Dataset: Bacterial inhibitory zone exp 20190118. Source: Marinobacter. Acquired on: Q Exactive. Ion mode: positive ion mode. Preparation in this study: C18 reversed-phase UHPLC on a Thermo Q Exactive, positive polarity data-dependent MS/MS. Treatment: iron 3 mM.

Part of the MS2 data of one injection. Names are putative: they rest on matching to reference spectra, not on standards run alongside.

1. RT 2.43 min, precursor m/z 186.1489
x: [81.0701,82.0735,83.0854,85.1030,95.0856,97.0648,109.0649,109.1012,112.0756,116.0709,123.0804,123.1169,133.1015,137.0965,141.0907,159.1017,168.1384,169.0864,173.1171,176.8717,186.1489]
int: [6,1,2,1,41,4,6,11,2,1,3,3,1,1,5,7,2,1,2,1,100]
ion: ["C6H9+ (C4H11NO2 lost)",null,"C6H11+ (C4H9NO2 lost)",null,"C7H11+ (C3H9NO2 lost)","C6H9O+ (C4H11NO lost)","C7H9O+ (C3H11NO lost)","C8H13+ (C2H7NO2 lost)",null,null,null,"C9H15+ (CH5NO2 lost)",null,null,"C8H13O2+ (C2H7N lost)",null,"C10H18NO+ (H2O lost)",null,null,null,"C10H20NO2+ (precursor)"]
Annotation: Ion formula C10H20NO2+; adduct and structure open.

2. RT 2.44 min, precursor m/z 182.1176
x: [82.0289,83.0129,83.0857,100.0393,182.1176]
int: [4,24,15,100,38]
ion: ["C4H4NO+ (C6H12O lost)","C4H3O2+ (C6H13N lost)","C6H11+ (C4H5NO2 lost)","C4H6NO2+ (C6H10 lost)","C10H16NO2+ (precursor)"]
Annotation: Likely formula C10H15NO2 ([M+H]+, ion C10H16NO2+).
Ranked candidates for C10H15NO2 [M+H]+: O=CC=CC(=O)NC1CCCCC1 (in silico): 0.14; something else: 0.86

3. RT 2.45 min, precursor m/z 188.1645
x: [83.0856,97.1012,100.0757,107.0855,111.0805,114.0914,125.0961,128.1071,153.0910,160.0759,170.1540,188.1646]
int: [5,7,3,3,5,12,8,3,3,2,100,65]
ion: ["C6H11+ (C4H11NO2 lost)","C7H13+ (C3H9NO2 lost)",null,null,"C7H11O+ (C3H11NO lost)","C6H12NO+ (C4H10O lost)","C8H13O+ (C2H9NO lost)",null,null,null,"C10H20NO+ (H2O lost)","C10H22NO2+ (precursor)"]
Annotation: Likely formula C10H21NO2 ([M+H]+, ion C10H22NO2+).

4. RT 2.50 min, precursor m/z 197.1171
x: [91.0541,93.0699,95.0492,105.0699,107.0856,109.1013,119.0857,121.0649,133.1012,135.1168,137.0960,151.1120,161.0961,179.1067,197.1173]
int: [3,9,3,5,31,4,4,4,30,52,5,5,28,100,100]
ion: ["C7H7+ (C4H10O3 lost)","C7H9+ (C4H8O3 lost)","C6H7O+ (C5H10O2 lost)","C8H9+ (C3H8O3 lost)","C8H11+ (C3H6O3 lost)","C8H13+ (C3H4O3 lost)","C9H11+ (C2H6O3 lost)","C8H9O+ (C3H8O2 lost)","C10H13+ (CH2O2 + H2O lost)","C10H15+ (CH2O3 lost)","C9H13O+ (C2H4O2 lost)","C10H15O+ (CH2O2 lost)","C11H13O+ (2 H2O lost)","C11H15O2+ (H2O lost)","C11H17O3+ (precursor)"]
Annotation: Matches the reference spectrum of Loliolide. Formula C11H16O3, ion [M+H]+, structure C1=C2C(C)(C)CC(O)CC2(C)OC1=O.

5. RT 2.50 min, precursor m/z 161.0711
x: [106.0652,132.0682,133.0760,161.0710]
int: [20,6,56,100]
ion: ["C7H8N+ (C2HNO lost)","C8H8N2+•","C8H9N2+ (CO lost)","C9H9N2O+ (precursor)"]
Annotation: Likely formula C9H8N2O ([M+H]+, ion C9H9N2O+).
Ranked candidates for C9H8N2O [M+H]+: N-(1H-indol-3-yl)formamide, O=CNc1c[nH]c2ccccc12: 0.20; 4-(1,3-oxazol-5-yl)aniline, Nc1ccc(-c2cnco2)cc1: 0.04; something else: 0.76

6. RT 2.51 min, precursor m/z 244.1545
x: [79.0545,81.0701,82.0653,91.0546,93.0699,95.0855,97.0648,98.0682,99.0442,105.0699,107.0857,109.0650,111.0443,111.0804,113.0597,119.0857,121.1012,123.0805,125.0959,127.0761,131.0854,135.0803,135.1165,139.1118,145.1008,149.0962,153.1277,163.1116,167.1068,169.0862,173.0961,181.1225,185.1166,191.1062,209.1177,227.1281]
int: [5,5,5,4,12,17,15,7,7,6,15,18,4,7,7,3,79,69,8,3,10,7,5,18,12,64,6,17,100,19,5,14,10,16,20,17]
ion: ["C6H7+ (C6H15NO4 lost)","C6H9+ (C6H13NO4 lost)",null,"C7H7+ (C5H15NO4 lost)","C7H9+ (C5H13NO4 lost)","C7H11+ (C5H11NO4 lost)","C6H9O+ (C6H13NO3 lost)",null,"C5H7O2+ (C7H15NO2 lost)","C8H9+ (C4H13NO4 lost)","C8H11+ (C4H11NO4 lost)","C7H9O+ (C5H13NO3 lost)","C6H7O2+ (C6H15NO2 lost)","C7H11O+ (C5H11NO3 lost)","C6H9O2+ (C6H13NO2 lost)",null,"C9H13+ (C3H9NO4 lost)",null,"C8H13O+ (C4H9NO3 lost)",null,"C10H11+ (C2H11NO4 lost)","C9H11O+ (C3H11NO3 lost)","C10H15+ (C2H7NO4 lost)","C9H15O+ (C3H7NO3 lost)","C11H13+ (CH9NO4 lost)","C10H13O+ (C2H9NO3 lost)","C10H17O+ (C2H5NO3 lost)","C11H15O+ (CH7NO3 lost)","C10H15O2+ (C2H7NO2 lost)","C9H13O3+ (C3H9NO lost)","C12H13O+ (H9NO3 lost)","C11H17O2+ (CH5NO2 lost)","C10H17O3+ (C2H5NO lost)","C12H15O2+ (2 H2O + NH3 lost)","C12H17O3+ (H2O + NH3 lost)","C12H19O4+ (NH3 lost)"]
Annotation: Ion formula C12H22NO4+; adduct and structure open.

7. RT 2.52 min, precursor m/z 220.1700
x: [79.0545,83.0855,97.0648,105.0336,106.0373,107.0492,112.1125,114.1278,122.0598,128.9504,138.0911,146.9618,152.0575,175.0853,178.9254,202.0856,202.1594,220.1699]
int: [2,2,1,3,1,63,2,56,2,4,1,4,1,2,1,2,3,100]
ion: [null,null,null,"C7H5O+ (C7H17N lost)",null,"C7H7O+ (C7H15N lost)",null,"C7H16N+ (C7H6O lost)",null,null,null,null,null,null,null,null,"C14H20N+ (H2O lost)","C14H22NO+ (precursor)"]
Annotation: Ion formula C14H22NO+; adduct and structure open.

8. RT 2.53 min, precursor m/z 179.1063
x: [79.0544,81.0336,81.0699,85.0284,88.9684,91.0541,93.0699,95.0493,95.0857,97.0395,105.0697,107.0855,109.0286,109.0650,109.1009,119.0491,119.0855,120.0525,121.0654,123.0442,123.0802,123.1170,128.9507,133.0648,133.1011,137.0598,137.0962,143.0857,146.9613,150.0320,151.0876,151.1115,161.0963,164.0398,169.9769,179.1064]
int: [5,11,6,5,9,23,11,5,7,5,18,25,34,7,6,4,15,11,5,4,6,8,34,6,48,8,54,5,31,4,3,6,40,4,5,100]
ion: ["C6H7+ (C5H8O2 lost)","C5H5O+ (C6H10O lost)","C6H9+ (C5H6O2 lost)","C4H5O2+ (C7H10 lost)",null,"C7H7+ (C4H8O2 lost)","C7H9+ (C4H6O2 lost)","C6H7O+ (C5H8O lost)","C7H11+ (C4H4O2 lost)",null,"C8H9+ (C3H6O2 lost)","C8H11+ (C3H4O2 lost)","C6H5O2+ (C5H10 lost)","C7H9O+ (C4H6O lost)","C8H13+ (C3H2O2 lost)","C8H7O+ (C3H8O lost)","C9H11+ (C2H4O2 lost)",null,"C8H9O+ (C3H6O lost)","C7H7O2+ (C4H8 lost)",null,"C9H15+ (C2O2 lost)",null,"C9H9O+ (C2H6O lost)","C10H13+ (CH2O2 lost)","C8H9O2+ (C3H6 lost)","C9H13O+ (C2H2O lost)","C11H11+ (2 H2O lost)",null,null,null,"C10H15O+ (CO lost)","C11H13O+ (H2O lost)",null,null,"C11H15O2+ (precursor)"]
Annotation: Ion formula C11H15O2+; adduct and structure open. May be an in-source fragment.

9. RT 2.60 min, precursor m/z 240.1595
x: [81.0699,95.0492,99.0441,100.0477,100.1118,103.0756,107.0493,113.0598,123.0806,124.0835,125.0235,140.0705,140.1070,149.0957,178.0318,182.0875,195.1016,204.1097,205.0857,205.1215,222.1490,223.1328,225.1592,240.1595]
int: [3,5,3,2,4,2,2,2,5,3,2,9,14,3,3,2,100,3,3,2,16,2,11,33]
ion: [null,"C6H7O+ (C7H15NO2 lost)",null,null,"C6H14N+ (C7H8O3 lost)",null,null,null,null,null,null,"C7H10NO2+ (C6H12O lost)","C8H14NO+ (C5H8O2 lost)",null,null,null,"C11H15O3+ (C2H7N lost)",null,null,null,"C13H20NO2+ (H2O lost)",null,null,"C13H22NO3+ (precursor)"]
Annotation: Ion formula C13H22NO3+; adduct and structure open.

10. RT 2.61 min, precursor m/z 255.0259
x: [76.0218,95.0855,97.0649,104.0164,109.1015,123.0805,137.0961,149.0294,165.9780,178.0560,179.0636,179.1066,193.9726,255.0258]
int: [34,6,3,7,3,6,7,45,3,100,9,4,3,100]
ion: ["C2H6NS+ (C8H5NO2S lost)","C7H11+ (C3N2O2S2 lost)",null,"C3H6NOS+ (C7H5NOS lost)",null,null,null,"C8H7NS+•",null,"C9H10N2S+•","C9H11N2S+ (CO2S lost)",null,null,"C10H11N2O2S2+ (precursor)"]
Annotation: Best ion formula, uncertain: C10H11N2O2S2+.

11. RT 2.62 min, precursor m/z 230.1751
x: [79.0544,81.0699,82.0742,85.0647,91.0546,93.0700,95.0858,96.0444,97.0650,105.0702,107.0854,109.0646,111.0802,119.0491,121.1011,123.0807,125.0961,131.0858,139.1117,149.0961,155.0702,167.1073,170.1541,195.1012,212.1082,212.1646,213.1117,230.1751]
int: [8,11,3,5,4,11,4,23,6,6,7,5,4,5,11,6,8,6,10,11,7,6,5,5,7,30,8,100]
ion: ["C6H7+ (C6H17NO3 lost)","C6H9+ (C6H15NO3 lost)",null,"C5H9O+ (C7H15NO2 lost)","C7H7+ (C5H17NO3 lost)","C7H9+ (C5H15NO3 lost)","C7H11+ (C5H13NO3 lost)","C5H6NO+ (C7H18O2 lost)","C6H9O+ (C6H15NO2 lost)","C8H9+ (C4H15NO3 lost)","C8H11+ (C4H13NO3 lost)","C7H9O+ (C5H15NO2 lost)","C7H11O+ (C5H13NO2 lost)","C8H7O+ (C4H17NO2 lost)","C9H13+ (C3H11NO3 lost)",null,"C8H13O+ (C4H11NO2 lost)","C10H11+ (C2H13NO3 lost)","C9H15O+ (C3H9NO2 lost)","C10H13O+ (C2H11NO2 lost)",null,"C10H15O2+ (C2H9NO lost)","C10H20NO+ (C2H4O2 lost)",null,null,"C12H22NO2+ (H2O lost)",null,"C12H24NO3+ (precursor)"]
Annotation: Ion formula C12H24NO3+; adduct and structure open.

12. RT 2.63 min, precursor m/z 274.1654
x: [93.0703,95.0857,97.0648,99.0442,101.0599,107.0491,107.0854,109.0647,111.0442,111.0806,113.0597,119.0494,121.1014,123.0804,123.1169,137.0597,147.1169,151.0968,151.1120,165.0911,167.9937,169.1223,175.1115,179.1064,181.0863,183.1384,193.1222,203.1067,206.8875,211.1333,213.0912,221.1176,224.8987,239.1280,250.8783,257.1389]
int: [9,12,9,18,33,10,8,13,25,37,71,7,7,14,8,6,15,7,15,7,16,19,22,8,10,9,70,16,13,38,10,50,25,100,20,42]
ion: ["C7H9+ (C6H15NO5 lost)","C7H11+ (C6H13NO5 lost)","C6H9O+ (C7H15NO4 lost)","C5H7O2+ (C8H17NO3 lost)","C5H9O2+ (C8H15NO3 lost)","C7H7O+ (C6H17NO4 lost)","C8H11+ (C5H13NO5 lost)","C7H9O+ (C6H15NO4 lost)","C6H7O2+ (C7H17NO3 lost)","C7H11O+ (C6H13NO4 lost)","C6H9O2+ (C7H15NO3 lost)","C8H7O+ (C5H17NO4 lost)","C9H13+ (C4H11NO5 lost)",null,"C9H15+ (C4H9NO5 lost)","C8H9O2+ (C5H15NO3 lost)","C11H15+ (C2H9NO5 lost)","C6H15O4+ (C7H9NO lost)","C10H15O+ (C3H9NO4 lost)","C10H13O2+ (C3H11NO3 lost)",null,"C10H17O2+ (C3H7NO3 lost)","C12H15O+ (CH9NO4 lost)","C11H15O2+ (C2H9NO3 lost)","C10H13O3+ (C3H11NO2 lost)","C11H19O2+ (C2H5NO3 lost)","C12H17O2+ (CH7NO3 lost)","C13H15O2+ (H9NO3 lost)",null,"C12H19O3+ (CH5NO2 lost)",null,"C13H17O3+ (2 H2O + NH3 lost)",null,"C13H19O4+ (H2O + NH3 lost)",null,"C13H21O5+ (NH3 lost)"]
Annotation: Likely formula C13H20O5 ([M+NH4]+, ion C13H24NO5+).
Ranked candidates for C13H20O5 [M+NH4]+: CC1CC(C)(C2OC(=O)C(C)C(O)C2C)OC1=O: 0.26; CC(=O)C1(C)CC2(O)CC(C)(C(C)=O)OC2(C)O1: 0.08; something else: 0.66

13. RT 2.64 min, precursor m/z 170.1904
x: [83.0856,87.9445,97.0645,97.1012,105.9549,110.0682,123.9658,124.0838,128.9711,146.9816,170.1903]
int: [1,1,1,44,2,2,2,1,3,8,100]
ion: [null,null,null,"C7H13+ (C4H11N lost)",null,null,null,null,null,null,"C11H24N+ (precursor)"]
Annotation: Ion formula C11H24N+; adduct and structure open. Likely class: Organonitrogen compounds.

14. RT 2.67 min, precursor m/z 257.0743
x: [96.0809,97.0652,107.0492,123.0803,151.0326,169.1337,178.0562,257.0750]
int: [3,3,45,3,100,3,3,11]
ion: [null,null,"C7H7O+ (C7H6N2S lost)",null,"C7H7N2S+ (C7H6O lost)",null,null,"C14H13N2OS+ (precursor)"]
Annotation: Likely formula C14H12N2OS ([M+H]+, ion C14H13N2OS+).
Ranked candidates for C14H12N2OS [M+H]+: 2-[(1,3-benzothiazol-2-ylamino)methyl]phenol, Oc1ccccc1CNc1nc2ccccc2s1: 0.29; 2-(1H-benzimidazol-2-ylsulfanylmethyl)phenol, Oc1ccccc1CSc1nc2ccccc2[nH]1: 0.03; something else: 0.68

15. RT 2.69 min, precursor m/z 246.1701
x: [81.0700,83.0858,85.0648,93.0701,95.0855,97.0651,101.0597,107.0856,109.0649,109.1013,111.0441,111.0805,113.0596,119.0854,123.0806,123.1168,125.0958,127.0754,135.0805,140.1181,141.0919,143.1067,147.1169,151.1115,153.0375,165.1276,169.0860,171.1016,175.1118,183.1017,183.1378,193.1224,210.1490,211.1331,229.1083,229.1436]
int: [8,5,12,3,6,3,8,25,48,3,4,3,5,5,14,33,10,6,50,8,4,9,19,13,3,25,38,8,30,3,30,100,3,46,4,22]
ion: ["C6H9+ (C6H15NO4 lost)","C6H11+ (C6H13NO4 lost)","C5H9O+ (C7H15NO3 lost)",null,"C7H11+ (C5H13NO4 lost)",null,"C5H9O2+ (C7H15NO2 lost)","C8H11+ (C4H13NO4 lost)","C7H9O+ (C5H15NO3 lost)",null,"C6H7O2+ (C6H17NO2 lost)",null,"C6H9O2+ (C6H15NO2 lost)","C9H11+ (C3H13NO4 lost)",null,"C9H15+ (C3H9NO4 lost)","C8H13O+ (C4H11NO3 lost)","C7H11O2+ (C5H13NO2 lost)","C9H11O+ (C3H13NO3 lost)",null,"C8H13O2+ (C4H11NO2 lost)","C8H15O2+ (C4H9NO2 lost)","C11H15+ (CH9NO4 lost)","C10H15O+ (C2H9NO3 lost)",null,"C11H17O+ (CH7NO3 lost)","C9H13O3+ (C3H11NO lost)","C9H15O3+ (C3H9NO lost)","C12H15O+ (H9NO3 lost)",null,"C11H19O2+ (CH5NO2 lost)","C12H17O2+ (2 H2O + NH3 lost)",null,"C12H19O3+ (H2O + NH3 lost)",null,"C12H21O4+ (NH3 lost)"]
Annotation: Ion formula C12H24NO4+; adduct and structure open.

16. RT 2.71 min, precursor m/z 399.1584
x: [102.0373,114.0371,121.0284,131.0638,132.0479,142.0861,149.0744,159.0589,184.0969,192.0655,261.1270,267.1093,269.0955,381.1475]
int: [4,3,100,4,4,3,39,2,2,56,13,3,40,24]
ion: ["C4H8NS+",null,"C7H5O2+",null,null,null,"C5H13N2OS+",null,null,"C10H10NO3+","C11H21N2O3S+ (C7H6O3 lost)",null,"C12H17N2O3S+ (C6H10O3 lost)","C18H25N2O5S+ (H2O lost)"]
Annotation: Likely formula C18H26N2O6S ([M+H]+, ion C18H27N2O6S+).
Ranked candidates for C18H26N2O6S [M+H]+: CC(C)(CO)C(O)C(=O)NCCC(=O)NCCSC(=O)c1ccc(O)cc1 (in silico): 0.10; CC(C)(CO)C(O)C(=O)NCCC(=O)NCCSC(=O)c1ccccc1O (in silico): 0.06; something else: 0.84

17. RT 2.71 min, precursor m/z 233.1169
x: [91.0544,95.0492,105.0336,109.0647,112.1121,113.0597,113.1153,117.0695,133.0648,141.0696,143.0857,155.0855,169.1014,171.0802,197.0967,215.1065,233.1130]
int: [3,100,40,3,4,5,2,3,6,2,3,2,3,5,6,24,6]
ion: [null,"C6H7O+ (C8H10O2 lost)","C7H5O+ (C7H12O2 lost)",null,null,"C6H9O2+ (C8H8O lost)",null,null,"C9H9O+ (C5H8O2 lost)",null,null,null,null,"C12H11O+ (C2H6O2 lost)","C14H13O+ (2 H2O lost)","C14H15O2+ (H2O lost)",null]
Annotation: Ion formula C14H17O3+; adduct and structure open.

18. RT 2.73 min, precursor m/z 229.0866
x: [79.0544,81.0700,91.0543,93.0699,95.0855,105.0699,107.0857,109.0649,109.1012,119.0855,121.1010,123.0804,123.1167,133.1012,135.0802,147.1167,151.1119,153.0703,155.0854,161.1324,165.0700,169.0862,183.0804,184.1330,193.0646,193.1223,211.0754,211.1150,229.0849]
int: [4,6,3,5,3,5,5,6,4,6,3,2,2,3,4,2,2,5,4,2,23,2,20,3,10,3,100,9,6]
ion: [null,"C6H9+ (C8H4O3 lost)",null,"C7H9+ (C7H4O3 lost)",null,"C8H9+ (C6H4O3 lost)",null,"C7H9O+ (C7H4O2 lost)",null,null,null,null,null,null,null,null,null,"C12H9+ (C2H4O3 lost)","C12H11+ (C2H2O3 lost)",null,"C13H9+ (CH2O2 + H2O lost)",null,"C13H11O+ (CH2O2 lost)",null,"C14H9O+ (2 H2O lost)",null,"C14H11O2+ (H2O lost)",null,"C14H13O3+ (precursor)"]
Annotation: Likely formula C14H12O3 ([M+H]+, ion C14H13O3+).
